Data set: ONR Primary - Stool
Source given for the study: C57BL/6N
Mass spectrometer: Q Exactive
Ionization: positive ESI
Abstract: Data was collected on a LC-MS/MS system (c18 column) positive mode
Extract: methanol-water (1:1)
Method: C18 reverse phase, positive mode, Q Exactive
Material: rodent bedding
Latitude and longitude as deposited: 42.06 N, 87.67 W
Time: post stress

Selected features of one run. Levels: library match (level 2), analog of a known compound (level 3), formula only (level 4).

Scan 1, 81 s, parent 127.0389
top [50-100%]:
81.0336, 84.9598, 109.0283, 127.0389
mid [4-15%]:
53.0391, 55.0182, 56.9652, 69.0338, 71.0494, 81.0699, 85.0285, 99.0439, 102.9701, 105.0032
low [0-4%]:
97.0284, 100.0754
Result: The ion is C6H7O3+.
Peak formulas, by exact mass: 53.0391 C4H5+ loss of C2H2O3; 55.0182 C3H3O+ loss of C3H4O2; 69.0338 C4H5O+ loss of C2H2O2; 71.0494 C4H7O+ loss of C2O2; 81.0336 C5H5O+ loss of CH2O2; 85.0285 C4H5O2+ loss of C2H2O; 99.0439 C5H7O2+ loss of CO; 109.0283 C6H5O2+ loss of H2O; 127.0389 C6H7O3+ (precursor)

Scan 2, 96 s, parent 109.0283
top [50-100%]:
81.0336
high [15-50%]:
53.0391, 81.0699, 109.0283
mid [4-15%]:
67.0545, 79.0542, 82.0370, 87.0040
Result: The ion is C6H5O2+.
Peak formulas, by exact mass: 53.0391 C4H5+ loss of C2O2; 81.0336 C5H5O+ loss of CO; 109.0283 C6H5O2+ (precursor)
Structure candidates, most likely first: 1,4-benzoquinone, O=C1C=CC(=O)C=C1 as [M+H]+ (27%); 5-Hydroxymethyl-2-furancarboxaldehyde, O=Cc1ccc(CO)o1 as [M+H-H2O]+ (10%); 1,2-Benzoquinone, O=C1C=CC=CC1=O as [M+H]+ (6%); not listed (57%)

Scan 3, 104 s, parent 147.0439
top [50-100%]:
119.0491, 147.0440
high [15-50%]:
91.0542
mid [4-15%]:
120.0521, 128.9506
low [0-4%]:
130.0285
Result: The ion is C9H7O2+.
Peak formulas, by exact mass: 91.0542 C7H7+ loss of C2O2; 119.0491 C8H7O+ loss of CO; 147.0440 C9H7O2+ (precursor)

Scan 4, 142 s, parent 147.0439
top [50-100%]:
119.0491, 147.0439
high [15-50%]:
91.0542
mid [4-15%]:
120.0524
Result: The ion is C9H7O2+.
Peak formulas, by exact mass: 91.0542 C7H7+ loss of C2O2; 119.0491 C8H7O+ loss of CO; 147.0439 C9H7O2+ (precursor)

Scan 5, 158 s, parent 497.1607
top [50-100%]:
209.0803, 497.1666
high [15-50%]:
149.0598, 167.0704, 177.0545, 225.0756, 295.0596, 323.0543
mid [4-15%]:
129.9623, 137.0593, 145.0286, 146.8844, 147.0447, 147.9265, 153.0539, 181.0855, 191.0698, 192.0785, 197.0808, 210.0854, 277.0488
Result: Unassigned.

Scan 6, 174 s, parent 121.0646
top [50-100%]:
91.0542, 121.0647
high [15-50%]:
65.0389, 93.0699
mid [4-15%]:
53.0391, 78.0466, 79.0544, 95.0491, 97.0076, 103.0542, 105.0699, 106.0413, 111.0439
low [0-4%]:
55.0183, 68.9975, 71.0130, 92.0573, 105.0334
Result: The ion is C8H9O+. Likely class: Benzene and substituted derivatives.
Peak formulas, by exact mass: 53.0391 C4H5+ loss of C4H4O; 55.0183 C3H3O+ loss of C5H6; 65.0389 C5H5+ loss of C3H4O; 78.0466 C6H6+•; 79.0544 C6H7+ loss of C2H2O; 91.0542 C7H7+ loss of CH2O; 93.0699 C7H9+ loss of CO; 95.0491 C6H7O+ loss of C2H2; 103.0542 C8H7+ loss of H2O; 106.0413 C7H6O+•; 121.0647 C8H9O+ (precursor)

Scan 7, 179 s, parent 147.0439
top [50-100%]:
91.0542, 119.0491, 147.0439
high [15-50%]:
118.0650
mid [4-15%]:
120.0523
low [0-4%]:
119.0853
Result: The ion is C9H7O2+.
Peak formulas, by exact mass: 91.0542 C7H7+ loss of C2O2; 119.0491 C8H7O+ loss of CO; 147.0439 C9H7O2+ (precursor)

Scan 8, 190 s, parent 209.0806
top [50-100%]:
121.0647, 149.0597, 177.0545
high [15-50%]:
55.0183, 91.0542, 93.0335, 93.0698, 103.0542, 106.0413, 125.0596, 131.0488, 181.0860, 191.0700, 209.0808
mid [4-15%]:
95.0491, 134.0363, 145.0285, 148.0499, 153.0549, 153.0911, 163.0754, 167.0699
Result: The ion is C11H13O4+.
Peak formulas, by exact mass: 55.0183 C3H3O+ loss of C8H10O3; 91.0542 C7H7+ loss of C4H6O4; 93.0335 C6H5O+ loss of C5H8O3; 93.0698 C7H9+ loss of C4H4O4; 95.0491 C6H7O+ loss of C5H6O3; 103.0542 C8H7+ loss of C3H6O4; 106.0413 C7H6O+•; 121.0647 C8H9O+ loss of C3H4O3; 125.0596 C7H9O2+ loss of C4H4O2; 131.0488 C9H7O+ loss of C2H6O3; 145.0285 C9H5O2+ loss of C2H8O2; 149.0597 C9H9O2+ loss of C2H4O2; 153.0549 C8H9O3+ loss of C3H4O; 153.0911 C9H13O2+ loss of C2O2; 163.0754 C10H11O2+ loss of CH2O2; 167.0699 C9H11O3+ loss of C2H2O; 177.0545 C10H9O3+ loss of CH4O; 181.0860 C10H13O3+ loss of CO; 191.0700 C11H11O3+ loss of H2O; 209.0808 C11H13O4+ (precursor)

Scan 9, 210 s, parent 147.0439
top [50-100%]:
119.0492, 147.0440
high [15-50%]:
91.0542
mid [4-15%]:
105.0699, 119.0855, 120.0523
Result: The ion is C9H7O2+. Possibly formed in the source.
Peak formulas, by exact mass: 91.0542 C7H7+ loss of C2O2; 119.0492 C8H7O+ loss of CO; 147.0440 C9H7O2+ (precursor)

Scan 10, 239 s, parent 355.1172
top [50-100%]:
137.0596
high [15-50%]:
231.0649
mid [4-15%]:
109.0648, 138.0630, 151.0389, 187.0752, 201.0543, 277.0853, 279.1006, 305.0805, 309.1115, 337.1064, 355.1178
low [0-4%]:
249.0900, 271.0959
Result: The ion is C20H19O6+.
Peak formulas, by exact mass: 109.0648 C7H9O+; 137.0596 C8H9O2+; 151.0389 C8H7O3+; 187.0752 C12H11O2+ loss of C8H8O4; 201.0543 C12H9O3+ loss of C8H10O3; 231.0649 C13H11O4+ loss of C7H8O2; 277.0853 C18H13O3+ loss of C2H6O3; 279.1006 C18H15O3+ loss of C2H4O3; 305.0805 C19H13O4+ loss of CH6O2; 309.1115 C19H17O4+ loss of CH2O2; 337.1064 C20H17O5+ loss of H2O; 355.1178 C20H19O6+ (precursor)

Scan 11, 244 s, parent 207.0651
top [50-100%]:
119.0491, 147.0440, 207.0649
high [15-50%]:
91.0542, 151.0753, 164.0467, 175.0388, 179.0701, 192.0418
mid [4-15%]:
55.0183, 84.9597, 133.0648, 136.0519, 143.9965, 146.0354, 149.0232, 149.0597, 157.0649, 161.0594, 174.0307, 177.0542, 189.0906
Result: The ion is C11H11O4+.
Peak formulas, by exact mass: 55.0183 C3H3O+ loss of C8H8O3; 91.0542 C7H7+ loss of C4H4O4; 119.0491 C8H7O+ loss of C3H4O3; 133.0648 C9H9O+ loss of C2H2O3; 136.0519 C8H8O2+•; 147.0440 C9H7O2+ loss of C2H4O2; 149.0232 C8H5O3+ loss of C3H6O; 149.0597 C9H9O2+ loss of C2H2O2; 151.0753 C9H11O2+ loss of C2O2; 161.0594 C10H9O2+ loss of CH2O2; 164.0467 C9H8O3+•; 175.0388 C10H7O3+ loss of CH4O; 177.0542 C10H9O3+ loss of CH2O; 179.0701 C10H11O3+ loss of CO; 192.0418 C10H8O4+•; 207.0649 C11H11O4+ (precursor)

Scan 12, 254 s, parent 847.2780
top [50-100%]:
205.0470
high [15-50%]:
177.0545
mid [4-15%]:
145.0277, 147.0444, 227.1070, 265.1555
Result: No annotation.

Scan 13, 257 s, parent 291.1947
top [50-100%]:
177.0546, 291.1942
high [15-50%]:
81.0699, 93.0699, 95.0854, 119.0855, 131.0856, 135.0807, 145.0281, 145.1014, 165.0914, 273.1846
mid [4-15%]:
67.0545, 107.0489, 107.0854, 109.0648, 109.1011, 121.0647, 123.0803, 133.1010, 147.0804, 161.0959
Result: The ion is C18H27O3+.
Peak formulas, by exact mass: 67.0545 C5H7+; 81.0699 C6H9+; 93.0699 C7H9+ loss of C11H18O3; 95.0854 C7H11+ loss of C11H16O3; 107.0489 C7H7O+ loss of C11H20O2; 107.0854 C8H11+ loss of C10H16O3; 109.0648 C7H9O+ loss of C11H18O2; 109.1011 C8H13+ loss of C10H14O3; 119.0855 C9H11+ loss of C9H16O3; 121.0647 C8H9O+ loss of C10H18O2; 123.0803 C8H11O+ loss of C10H16O2; 131.0856 C10H11+ loss of C8H16O3; 133.1010 C10H13+ loss of C8H14O3; 135.0807 C9H11O+ loss of C9H16O2; 145.0281 C9H5O2+ loss of C9H22O; 145.1014 C11H13+ loss of C7H14O3; 147.0804 C10H11O+ loss of C8H16O2; 161.0959 C11H13O+ loss of C7H14O2; 165.0914 C10H13O2+ loss of C8H14O; 177.0546 C10H9O3+ loss of C8H18; 273.1846 C18H25O2+ loss of H2O; 291.1942 C18H27O3+ (precursor)

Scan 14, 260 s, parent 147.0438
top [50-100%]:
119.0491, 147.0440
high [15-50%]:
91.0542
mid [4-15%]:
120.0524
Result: The ion is C9H7O2+.
Peak formulas, by exact mass: 91.0542 C7H7+ loss of C2O2; 119.0491 C8H7O+ loss of CO; 147.0440 C9H7O2+ (precursor)

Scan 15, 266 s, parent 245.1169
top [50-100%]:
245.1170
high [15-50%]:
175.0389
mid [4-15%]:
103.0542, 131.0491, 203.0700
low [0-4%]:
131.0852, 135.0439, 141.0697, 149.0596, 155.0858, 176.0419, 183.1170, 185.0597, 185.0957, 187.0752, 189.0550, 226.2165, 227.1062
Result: The ion is C15H17O3+.
Peak formulas, by exact mass: 103.0542 C8H7+ loss of C7H10O3; 131.0491 C9H7O+ loss of C6H10O2; 149.0596 C9H9O2+ loss of C6H8O; 175.0389 C10H7O3+ loss of C5H10; 183.1170 C14H15+ loss of CH2O3; 185.0957 C13H13O+ loss of C2H4O2; 203.0700 C12H11O3+ loss of C3H6; 227.1062 C15H15O2+ loss of H2O; 245.1170 C15H17O3+ (precursor)

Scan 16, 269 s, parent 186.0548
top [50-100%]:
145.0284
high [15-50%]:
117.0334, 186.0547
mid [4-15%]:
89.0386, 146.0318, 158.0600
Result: The ion is C11H8NO2+.
Peak formulas, by exact mass: 89.0386 C7H5+ loss of C4H3NO2; 117.0334 C8H5O+ loss of C3H3NO; 145.0284 C9H5O2+ loss of C2H3N; 158.0600 C10H8NO+ loss of CO; 186.0547 C11H8NO2+ (precursor)

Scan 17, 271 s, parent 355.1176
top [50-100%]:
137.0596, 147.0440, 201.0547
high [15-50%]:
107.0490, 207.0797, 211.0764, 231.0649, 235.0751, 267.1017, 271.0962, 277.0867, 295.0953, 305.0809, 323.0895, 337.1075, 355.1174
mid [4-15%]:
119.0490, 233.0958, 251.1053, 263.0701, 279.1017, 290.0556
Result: The ion is C20H19O6+.
Peak formulas, by exact mass: 107.0490 C7H7O+; 119.0490 C8H7O+; 137.0596 C8H9O2+; 147.0440 C9H7O2+; 201.0547 C12H9O3+ loss of C8H10O3; 207.0797 C15H11O+ loss of C5H8O5; 231.0649 C13H11O4+ loss of C7H8O2; 233.0958 C17H13O+ loss of C3H6O5; 235.0751 C16H11O2+ loss of C4H8O4; 263.0701 C17H11O3+ loss of C3H8O3; 267.1017 C17H15O3+ loss of C3H4O3; 271.0962 C16H15O4+ loss of C4H4O2; 277.0867 C18H13O3+ loss of C2H6O3; 279.1017 C18H15O3+ loss of C2H4O3; 295.0953 C18H15O4+ loss of C2H4O2; 305.0809 C19H13O4+ loss of CH6O2; 337.1075 C20H17O5+ loss of H2O; 355.1174 C20H19O6+ (precursor)

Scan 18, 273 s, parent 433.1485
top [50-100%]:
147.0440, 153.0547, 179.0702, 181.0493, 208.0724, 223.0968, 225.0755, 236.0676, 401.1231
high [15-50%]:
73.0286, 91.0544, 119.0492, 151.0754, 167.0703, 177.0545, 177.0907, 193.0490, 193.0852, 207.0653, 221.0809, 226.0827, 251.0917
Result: Ion C22H25O9+, likely [M+H]+ of C22H24O9; structure open.
Peak formulas, by exact mass: 73.0286 C3H5O2+; 91.0544 C7H7+; 119.0492 C8H7O+; 147.0440 C9H7O2+; 151.0754 C9H11O2+; 153.0547 C8H9O3+; 167.0703 C9H11O3+; 177.0545 C10H9O3+; 177.0907 C11H13O2+; 179.0702 C10H11O3+; 181.0493 C9H9O4+; 193.0490 C10H9O4+; 193.0852 C11H13O3+; 207.0653 C11H11O4+; 208.0724 C11H12O4+•; 221.0809 C12H13O4+; 223.0968 C12H15O4+; 225.0755 C11H13O5+; 226.0827 C11H14O5+•; 236.0676 C12H12O5+•; 251.0917 C13H15O5+ loss of C9H10O4; 401.1231 C21H21O8+ loss of CH4O
Structure candidates for C22H24O9 [M+H]+, most likely first: COc1cc(C(=O)C(CO)Oc2c(OC)cc(C=CC=O)cc2OC)cc(OC)c1O (in silico) (12%); COc1cc(C(C)=O)ccc1OC(CO)C(=O)c1cc(OC)c(OC(C)=O)c(OC)c1 (11%); not listed (77%)

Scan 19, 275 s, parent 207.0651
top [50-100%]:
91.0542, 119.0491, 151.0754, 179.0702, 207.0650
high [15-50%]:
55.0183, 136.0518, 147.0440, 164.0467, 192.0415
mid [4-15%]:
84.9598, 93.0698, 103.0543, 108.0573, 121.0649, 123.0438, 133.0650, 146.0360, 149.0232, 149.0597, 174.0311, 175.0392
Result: The ion is C11H11O4+. Possibly an in-source product of 18.
Peak formulas, by exact mass: 55.0183 C3H3O+ loss of C8H8O3; 91.0542 C7H7+ loss of C4H4O4; 93.0698 C7H9+ loss of C4H2O4; 103.0543 C8H7+ loss of C3H4O4; 119.0491 C8H7O+ loss of C3H4O3; 121.0649 C8H9O+ loss of C3H2O3; 123.0438 C7H7O2+ loss of C4H4O2; 133.0650 C9H9O+ loss of C2H2O3; 136.0518 C8H8O2+•; 147.0440 C9H7O2+ loss of C2H4O2; 149.0232 C8H5O3+ loss of C3H6O; 149.0597 C9H9O2+ loss of C2H2O2; 151.0754 C9H11O2+ loss of C2O2; 164.0467 C9H8O3+•; 175.0392 C10H7O3+ loss of CH4O; 179.0702 C10H11O3+ loss of CO; 192.0415 C10H8O4+•; 207.0650 C11H11O4+ (precursor)

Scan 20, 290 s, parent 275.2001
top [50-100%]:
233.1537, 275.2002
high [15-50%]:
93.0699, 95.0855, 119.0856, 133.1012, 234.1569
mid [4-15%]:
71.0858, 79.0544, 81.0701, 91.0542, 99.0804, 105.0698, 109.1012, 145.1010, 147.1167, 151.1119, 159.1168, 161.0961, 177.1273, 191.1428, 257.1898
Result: The ion is C18H27O2+.
Peak formulas, by exact mass: 71.0858 C5H11+; 79.0544 C6H7+ loss of C12H20O2; 81.0701 C6H9+ loss of C12H18O2; 91.0542 C7H7+ loss of C11H20O2; 93.0699 C7H9+ loss of C11H18O2; 95.0855 C7H11+ loss of C11H16O2; 99.0804 C6H11O+ loss of C12H16O; 105.0698 C8H9+ loss of C10H18O2; 109.1012 C8H13+ loss of C10H14O2; 119.0856 C9H11+ loss of C9H16O2; 133.1012 C10H13+ loss of C8H14O2; 145.1010 C11H13+ loss of C7H14O2; 147.1167 C11H15+ loss of C7H12O2; 151.1119 C10H15O+ loss of C8H12O; 159.1168 C12H15+ loss of C6H12O2; 161.0961 C11H13O+ loss of C7H14O; 177.1273 C12H17O+ loss of C6H10O; 191.1428 C13H19O+ loss of C5H8O; 233.1537 C15H21O2+ loss of C3H6; 257.1898 C18H25O+ loss of H2O; 275.2002 C18H27O2+ (precursor)

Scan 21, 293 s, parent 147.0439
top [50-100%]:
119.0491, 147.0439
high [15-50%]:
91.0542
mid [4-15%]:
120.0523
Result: The ion is C9H7O2+.
Peak formulas, by exact mass: 91.0542 C7H7+ loss of C2O2; 119.0491 C8H7O+ loss of CO; 147.0439 C9H7O2+ (precursor)

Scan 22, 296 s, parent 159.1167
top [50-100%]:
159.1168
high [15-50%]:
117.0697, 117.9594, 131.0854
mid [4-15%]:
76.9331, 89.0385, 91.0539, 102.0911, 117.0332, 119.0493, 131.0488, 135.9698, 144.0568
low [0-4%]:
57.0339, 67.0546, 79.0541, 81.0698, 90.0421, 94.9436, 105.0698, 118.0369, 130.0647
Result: The ion is C12H15+. Possibly formed in the source.
Peak formulas, by exact mass: 67.0546 C5H7+ loss of C7H8; 79.0541 C6H7+ loss of C6H8; 81.0698 C6H9+ loss of C6H6; 89.0385 C7H5+ loss of C5H10; 91.0539 C7H7+ loss of C5H8; 105.0698 C8H9+ loss of C4H6; 117.0697 C9H9+ loss of C3H6; 131.0854 C10H11+ loss of C2H4; 159.1168 C12H15+ (precursor)

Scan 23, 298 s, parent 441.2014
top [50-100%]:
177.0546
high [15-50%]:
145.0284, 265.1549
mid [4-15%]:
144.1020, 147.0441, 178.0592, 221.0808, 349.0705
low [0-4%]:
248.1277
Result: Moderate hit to Diferuloyl putrescine, COc1cc(C=CC(=O)NCCCCNC(=O)C=Cc2ccc(O)c(OC)c2)ccc1O; C24H28N2O6 as [M+H]+. The formula is firmer than the structure. (Benzenoids / Phenols).
Peak formulas, by exact mass: 145.0284 C9H5O2+; 177.0546 C10H9O3+; 248.1277 C14H18NO3+ loss of C10H11NO3; 265.1549 C14H21N2O3+ loss of C10H8O3

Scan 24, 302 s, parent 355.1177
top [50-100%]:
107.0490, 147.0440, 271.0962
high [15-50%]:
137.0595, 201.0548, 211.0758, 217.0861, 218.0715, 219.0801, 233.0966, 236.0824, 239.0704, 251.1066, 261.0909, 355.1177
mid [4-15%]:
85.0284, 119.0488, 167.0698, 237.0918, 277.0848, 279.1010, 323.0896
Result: The ion is C20H19O6+.
Peak formulas, by exact mass: 85.0284 C4H5O2+; 107.0490 C7H7O+; 119.0488 C8H7O+; 137.0595 C8H9O2+; 147.0440 C9H7O2+; 167.0698 C9H11O3+ loss of C11H8O3; 201.0548 C12H9O3+ loss of C8H10O3; 211.0758 C14H11O2+ loss of C6H8O4; 217.0861 C13H13O3+ loss of C7H6O3; 219.0801 C16H11O+ loss of C4H8O5; 233.0966 C17H13O+ loss of C3H6O5; 236.0824 C16H12O2+•; 237.0918 C16H13O2+ loss of C4H6O4; 239.0704 C15H11O3+ loss of C5H8O3; 251.1066 C17H15O2+ loss of C3H4O4; 261.0909 C18H13O2+ loss of C2H6O4; 271.0962 C16H15O4+ loss of C4H4O2; 277.0848 C18H13O3+ loss of C2H6O3; 279.1010 C18H15O3+ loss of C2H4O3; 355.1177 C20H19O6+ (precursor)

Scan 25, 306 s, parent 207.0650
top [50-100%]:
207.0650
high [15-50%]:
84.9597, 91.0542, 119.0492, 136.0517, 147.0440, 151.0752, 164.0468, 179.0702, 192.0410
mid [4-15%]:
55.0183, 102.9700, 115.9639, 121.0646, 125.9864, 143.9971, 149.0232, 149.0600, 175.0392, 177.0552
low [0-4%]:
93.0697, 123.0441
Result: Ion C11H11O4+, likely [M+H]+ of C11H10O4; structure open.
Peak formulas, by exact mass: 55.0183 C3H3O+ loss of C8H8O3; 91.0542 C7H7+ loss of C4H4O4; 93.0697 C7H9+ loss of C4H2O4; 119.0492 C8H7O+ loss of C3H4O3; 121.0646 C8H9O+ loss of C3H2O3; 123.0441 C7H7O2+ loss of C4H4O2; 136.0517 C8H8O2+•; 147.0440 C9H7O2+ loss of C2H4O2; 149.0232 C8H5O3+ loss of C3H6O; 149.0600 C9H9O2+ loss of C2H2O2; 151.0752 C9H11O2+ loss of C2O2; 164.0468 C9H8O3+•; 175.0392 C10H7O3+ loss of CH4O; 177.0552 C10H9O3+ loss of CH2O; 179.0702 C10H11O3+ loss of CO; 192.0410 C10H8O4+•; 207.0650 C11H11O4+ (precursor)
